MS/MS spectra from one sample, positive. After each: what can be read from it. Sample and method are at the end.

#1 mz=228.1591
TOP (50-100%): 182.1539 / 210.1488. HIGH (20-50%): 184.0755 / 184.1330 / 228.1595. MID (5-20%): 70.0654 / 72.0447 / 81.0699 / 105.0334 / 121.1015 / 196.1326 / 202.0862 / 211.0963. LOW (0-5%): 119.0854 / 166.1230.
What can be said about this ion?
The ion is C12H22NO3+. Confidence 0.98. Observed at 139 s.
Peak assignments: 228.1595 C12H22NO3+ (precursor); 210.1488 C12H20NO2+; 196.1326 C11H18NO2+; 184.1330 C10H18NO2+; 182.1539 C11H20NO+; 166.1230 C10H16NO+; 121.1015 C9H13+; 105.0334 C7H5O+; 81.0699 C6H9+; 72.0447 C3H6NO+; 70.0654 C4H8N+

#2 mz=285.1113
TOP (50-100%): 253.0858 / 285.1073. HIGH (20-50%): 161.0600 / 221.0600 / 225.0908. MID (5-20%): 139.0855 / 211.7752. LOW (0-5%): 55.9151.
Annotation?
Not annotated. Observed at 111 s.

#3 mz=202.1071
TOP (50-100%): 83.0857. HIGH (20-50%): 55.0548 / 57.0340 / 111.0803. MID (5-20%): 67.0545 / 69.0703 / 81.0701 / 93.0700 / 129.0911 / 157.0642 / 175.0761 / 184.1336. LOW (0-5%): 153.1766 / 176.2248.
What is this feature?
The ion is C9H16NO4+. Confidence 0.99. Observed at 128 s.
Peak assignments: 129.0911 C7H13O2+; 111.0803 C7H11O+; 93.0700 C7H9+; 83.0857 C6H11+; 81.0701 C6H9+; 69.0703 C5H9+; 67.0545 C5H7+; 57.0340 C3H5O+; 55.0548 C4H7+

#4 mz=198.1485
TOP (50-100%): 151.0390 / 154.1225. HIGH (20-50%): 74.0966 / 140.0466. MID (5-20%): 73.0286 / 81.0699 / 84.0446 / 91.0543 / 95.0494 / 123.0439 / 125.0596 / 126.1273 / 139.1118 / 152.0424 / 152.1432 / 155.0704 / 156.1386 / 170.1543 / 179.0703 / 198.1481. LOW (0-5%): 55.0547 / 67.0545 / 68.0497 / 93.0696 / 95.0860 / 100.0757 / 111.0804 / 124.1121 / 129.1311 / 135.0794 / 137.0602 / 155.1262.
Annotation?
The ion is C11H20NO2+. Confidence 0.99. Observed at 133 s.
Peak assignments: 198.1481 C11H20NO2+ (precursor); 170.1543 C10H20NO+; 156.1386 C9H18NO+; 154.1225 C9H16NO+; 152.1432 C10H18N+; 139.1118 C9H15O+; 135.0794 C9H11O+; 126.1273 C8H16N+; 125.0596 C7H9O2+; 124.1121 C8H14N+; 100.0757 C5H10NO+; 95.0494 C6H7O+; 91.0543 C7H7+; 84.0446 C4H6NO+; 81.0699 C6H9+; 74.0966 C4H12N+; 73.0286 C3H5O2+; 67.0545 C5H7+

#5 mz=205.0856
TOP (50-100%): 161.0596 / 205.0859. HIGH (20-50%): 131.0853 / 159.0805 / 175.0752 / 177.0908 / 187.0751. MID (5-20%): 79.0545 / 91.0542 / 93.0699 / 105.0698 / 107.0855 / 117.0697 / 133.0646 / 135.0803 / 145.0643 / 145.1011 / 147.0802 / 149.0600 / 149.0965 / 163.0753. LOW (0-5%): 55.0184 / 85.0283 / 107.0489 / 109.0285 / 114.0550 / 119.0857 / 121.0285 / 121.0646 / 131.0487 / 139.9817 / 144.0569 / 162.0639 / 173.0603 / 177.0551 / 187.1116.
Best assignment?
The ion is C12H13O3+. Confidence 1.00. Observed at 150 s.
Peak assignments: 205.0859 C12H13O3+ (precursor); 187.0751 C12H11O2+; 177.0908 C11H13O2+; 177.0551 C10H9O3+; 175.0752 C11H11O2+; 163.0753 C10H11O2+; 161.0596 C10H9O2+; 159.0805 C11H11O+; 149.0965 C10H13O+; 149.0600 C9H9O2+; 147.0802 C10H11O+; 145.0643 C10H9O+; 135.0803 C9H11O+; 133.0646 C9H9O+; 131.0853 C10H11+; 121.0646 C8H9O+; 117.0697 C9H9+; 107.0855 C8H11+; 105.0698 C8H9+; 93.0699 C7H9+; 91.0542 C7H7+; 79.0545 C6H7+

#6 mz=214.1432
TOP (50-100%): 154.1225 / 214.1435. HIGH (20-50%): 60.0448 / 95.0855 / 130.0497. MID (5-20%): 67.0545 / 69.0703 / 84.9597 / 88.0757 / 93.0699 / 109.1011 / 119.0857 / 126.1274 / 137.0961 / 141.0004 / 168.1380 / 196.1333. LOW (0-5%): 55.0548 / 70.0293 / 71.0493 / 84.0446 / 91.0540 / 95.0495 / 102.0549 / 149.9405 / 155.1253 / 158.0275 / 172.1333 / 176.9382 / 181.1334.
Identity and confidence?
The ion is C11H20NO3+. Class: Carboxylic acids and derivatives. Confidence 1.00. Observed at 145 s.
Peak assignments: 214.1435 C11H20NO3+ (precursor); 196.1333 C11H18NO2+; 172.1333 C9H18NO2+; 168.1380 C10H18NO+; 154.1225 C9H16NO+; 137.0961 C9H13O+; 130.0497 C5H8NO3+; 126.1274 C8H16N+; 119.0857 C9H11+; 109.1011 C8H13+; 102.0549 C4H8NO2+; 95.0855 C7H11+; 93.0699 C7H9+; 88.0757 C4H10NO+; 69.0703 C5H9+; 67.0545 C5H7+; 60.0448 C2H6NO+

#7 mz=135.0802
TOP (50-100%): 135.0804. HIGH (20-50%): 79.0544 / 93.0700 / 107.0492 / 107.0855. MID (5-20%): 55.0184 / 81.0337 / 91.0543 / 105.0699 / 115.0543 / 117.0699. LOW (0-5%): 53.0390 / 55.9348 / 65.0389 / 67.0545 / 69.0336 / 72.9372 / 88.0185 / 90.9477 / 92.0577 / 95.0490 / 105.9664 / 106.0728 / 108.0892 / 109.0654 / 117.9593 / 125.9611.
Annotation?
The ion is C9H11O+. Confidence 1.00. Observed at 132 s.
Peak assignments: 135.0804 C9H11O+ (precursor); 117.0699 C9H9+; 107.0855 C8H11+; 107.0492 C7H7O+; 105.0699 C8H9+; 95.0490 C6H7O+; 93.0700 C7H9+; 91.0543 C7H7+; 81.0337 C5H5O+; 79.0544 C6H7+; 67.0545 C5H7+; 55.0184 C3H3O+

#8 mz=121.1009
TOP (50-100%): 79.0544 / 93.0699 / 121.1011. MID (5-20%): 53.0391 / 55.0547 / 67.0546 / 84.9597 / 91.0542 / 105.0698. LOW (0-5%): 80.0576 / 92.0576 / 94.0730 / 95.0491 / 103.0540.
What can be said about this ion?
The ion is C9H13+. Confidence 1.00. Observed at 152 s.
Peak assignments: 121.1011 C9H13+ (precursor); 105.0698 C8H9+; 93.0699 C7H9+; 91.0542 C7H7+; 79.0544 C6H7+; 67.0546 C5H7+; 55.0547 C4H7+; 53.0391 C4H5+

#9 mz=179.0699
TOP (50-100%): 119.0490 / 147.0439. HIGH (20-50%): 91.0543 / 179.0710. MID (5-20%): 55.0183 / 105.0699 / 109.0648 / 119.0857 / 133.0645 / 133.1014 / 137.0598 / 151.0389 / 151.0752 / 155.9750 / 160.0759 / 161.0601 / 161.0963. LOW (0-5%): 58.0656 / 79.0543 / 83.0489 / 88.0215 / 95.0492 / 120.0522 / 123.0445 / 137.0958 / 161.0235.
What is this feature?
Tentative: Coniferyl aldehyde (C10H10O3, [M+H]+), COc1cc(C=CC=O)ccc1O, or a close isomer. Belongs to Benzenoids > Phenols. Observed at 117 s.
Peak assignments: 179.0710 C10H11O3+ (precursor); 161.0601 C10H9O2+; 151.0752 C9H11O2+; 151.0389 C8H7O3+; 147.0439 C9H7O2+; 137.0598 C8H9O2+; 133.0645 C9H9O+; 123.0445 C7H7O2+; 119.0490 C8H7O+; 109.0648 C7H9O+; 105.0699 C8H9+; 95.0492 C6H7O+; 91.0543 C7H7+; 79.0543 C6H7+; 55.0183 C3H3O+

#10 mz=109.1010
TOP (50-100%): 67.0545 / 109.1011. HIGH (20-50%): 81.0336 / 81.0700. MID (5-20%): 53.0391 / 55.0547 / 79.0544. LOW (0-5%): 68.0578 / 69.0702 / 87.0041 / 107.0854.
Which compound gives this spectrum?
The ion is C8H13+. Confidence 1.00. Observed at 147 s.
Peak assignments: 109.1011 C8H13+ (precursor); 81.0700 C6H9+; 79.0544 C6H7+; 67.0545 C5H7+; 55.0547 C4H7+; 53.0391 C4H5+

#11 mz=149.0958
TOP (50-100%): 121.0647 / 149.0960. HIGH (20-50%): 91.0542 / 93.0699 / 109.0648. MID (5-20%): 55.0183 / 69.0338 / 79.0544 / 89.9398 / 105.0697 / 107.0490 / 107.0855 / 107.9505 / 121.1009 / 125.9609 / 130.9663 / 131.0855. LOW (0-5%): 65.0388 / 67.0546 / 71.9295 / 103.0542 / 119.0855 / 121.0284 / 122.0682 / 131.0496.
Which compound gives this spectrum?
The ion is C10H13O+. Confidence 1.00. Observed at 149 s.
Peak assignments: 149.0960 C10H13O+ (precursor); 131.0855 C10H11+; 121.1009 C9H13+; 121.0647 C8H9O+; 119.0855 C9H11+; 109.0648 C7H9O+; 107.0855 C8H11+; 107.0490 C7H7O+; 105.0697 C8H9+; 103.0542 C8H7+; 93.0699 C7H9+; 91.0542 C7H7+; 79.0544 C6H7+; 69.0338 C4H5O+; 65.0388 C5H5+; 55.0183 C3H3O+

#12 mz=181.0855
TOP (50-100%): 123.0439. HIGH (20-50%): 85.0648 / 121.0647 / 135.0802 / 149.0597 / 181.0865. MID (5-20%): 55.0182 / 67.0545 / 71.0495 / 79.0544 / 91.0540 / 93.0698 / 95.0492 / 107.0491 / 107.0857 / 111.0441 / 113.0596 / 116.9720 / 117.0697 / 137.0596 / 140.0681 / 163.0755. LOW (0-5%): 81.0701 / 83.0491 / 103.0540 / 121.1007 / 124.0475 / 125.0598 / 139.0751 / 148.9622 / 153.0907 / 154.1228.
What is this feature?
C10H13O3+; most likely C10H12O3 as [M+H]+. No structure assigned. Confidence 0.81. Observed at 148 s.
Peak assignments: 181.0865 C10H13O3+ (precursor); 163.0755 C10H11O2+; 153.0907 C9H13O2+; 149.0597 C9H9O2+; 137.0596 C8H9O2+; 135.0802 C9H11O+; 123.0439 C7H7O2+; 121.0647 C8H9O+; 117.0697 C9H9+; 113.0596 C6H9O2+; 111.0441 C6H7O2+; 107.0857 C8H11+; 107.0491 C7H7O+; 95.0492 C6H7O+; 93.0698 C7H9+; 91.0540 C7H7+; 85.0648 C5H9O+; 79.0544 C6H7+; 71.0495 C4H7O+; 67.0545 C5H7+; 55.0182 C3H3O+

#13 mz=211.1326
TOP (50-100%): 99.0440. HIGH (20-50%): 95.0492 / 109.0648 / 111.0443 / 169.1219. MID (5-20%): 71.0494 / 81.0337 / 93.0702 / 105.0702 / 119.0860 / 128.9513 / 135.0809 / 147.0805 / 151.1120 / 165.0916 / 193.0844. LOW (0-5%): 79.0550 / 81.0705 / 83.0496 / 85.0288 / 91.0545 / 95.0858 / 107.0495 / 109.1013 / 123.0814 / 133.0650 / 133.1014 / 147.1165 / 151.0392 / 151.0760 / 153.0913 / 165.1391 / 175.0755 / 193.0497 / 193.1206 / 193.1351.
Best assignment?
The ion is C12H19O3+. Confidence 1.00. Observed at 137 s.
Peak assignments: 169.1219 C10H17O2+; 165.0916 C10H13O2+; 153.0913 C9H13O2+; 151.1120 C10H15O+; 151.0760 C9H11O2+; 147.0805 C10H11O+; 135.0809 C9H11O+; 133.1014 C10H13+; 119.0860 C9H11+; 111.0443 C6H7O2+; 109.0648 C7H9O+; 105.0702 C8H9+; 99.0440 C5H7O2+; 95.0858 C7H11+; 95.0492 C6H7O+; 93.0702 C7H9+; 81.0337 C5H5O+; 71.0494 C4H7O+

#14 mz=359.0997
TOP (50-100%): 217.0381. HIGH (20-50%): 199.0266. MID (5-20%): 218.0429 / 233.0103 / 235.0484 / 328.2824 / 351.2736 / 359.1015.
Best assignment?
Not annotated. Observed at 112 s.

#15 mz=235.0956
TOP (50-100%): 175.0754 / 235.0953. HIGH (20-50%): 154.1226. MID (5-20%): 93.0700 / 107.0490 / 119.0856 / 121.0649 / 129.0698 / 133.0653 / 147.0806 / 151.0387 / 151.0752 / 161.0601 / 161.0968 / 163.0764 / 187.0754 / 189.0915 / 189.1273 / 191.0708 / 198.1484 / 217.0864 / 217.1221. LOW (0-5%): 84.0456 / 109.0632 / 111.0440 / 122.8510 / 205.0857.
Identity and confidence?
The ion is C13H15O4+. Confidence 0.98. Observed at 150 s.
Peak assignments: 235.0953 C13H15O4+ (precursor); 217.0864 C13H13O3+; 205.0857 C12H13O3+; 191.0708 C11H11O3+; 189.0915 C12H13O2+; 187.0754 C12H11O2+; 175.0754 C11H11O2+; 161.0968 C11H13O+; 161.0601 C10H9O2+; 151.0752 C9H11O2+; 151.0387 C8H7O3+; 147.0806 C10H11O+; 133.0653 C9H9O+; 129.0698 C10H9+; 121.0649 C8H9O+; 119.0856 C9H11+; 111.0440 C6H7O2+; 107.0490 C7H7O+; 93.0700 C7H9+

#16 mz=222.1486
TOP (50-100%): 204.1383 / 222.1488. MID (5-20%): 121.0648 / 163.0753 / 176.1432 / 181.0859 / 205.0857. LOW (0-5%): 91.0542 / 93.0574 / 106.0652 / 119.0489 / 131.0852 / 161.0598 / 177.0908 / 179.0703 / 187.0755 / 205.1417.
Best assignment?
The ion is C13H20NO2+. Confidence 0.99. Observed at 149 s.
Peak assignments: 222.1488 C13H20NO2+ (precursor); 204.1383 C13H18NO+; 176.1432 C12H18N+; 163.0753 C10H11O2+; 121.0648 C8H9O+; 106.0652 C7H8N+

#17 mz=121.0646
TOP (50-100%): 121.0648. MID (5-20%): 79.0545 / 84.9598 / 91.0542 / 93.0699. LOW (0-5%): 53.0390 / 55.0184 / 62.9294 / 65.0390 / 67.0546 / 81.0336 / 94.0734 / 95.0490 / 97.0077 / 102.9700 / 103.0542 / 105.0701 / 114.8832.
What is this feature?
The ion is C8H9O+. Confidence 1.00. Observed at 121 s.
Peak assignments: 121.0648 C8H9O+ (precursor); 103.0542 C8H7+; 95.0490 C6H7O+; 93.0699 C7H9+; 91.0542 C7H7+; 81.0336 C5H5O+; 79.0545 C6H7+; 67.0546 C5H7+; 65.0390 C5H5+; 55.0184 C3H3O+; 53.0390 C4H5+

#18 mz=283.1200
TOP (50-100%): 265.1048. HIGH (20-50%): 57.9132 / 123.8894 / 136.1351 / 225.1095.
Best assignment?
Unassigned. Observed at 123 s.

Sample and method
Mass spectrometer: Q Exactive
Study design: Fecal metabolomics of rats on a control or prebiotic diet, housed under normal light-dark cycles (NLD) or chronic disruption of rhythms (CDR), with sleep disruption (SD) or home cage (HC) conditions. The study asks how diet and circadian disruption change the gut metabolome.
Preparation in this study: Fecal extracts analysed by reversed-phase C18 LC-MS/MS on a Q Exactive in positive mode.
Run type: medium control
Study: ONR Primary - Rat - fecal
MassIVE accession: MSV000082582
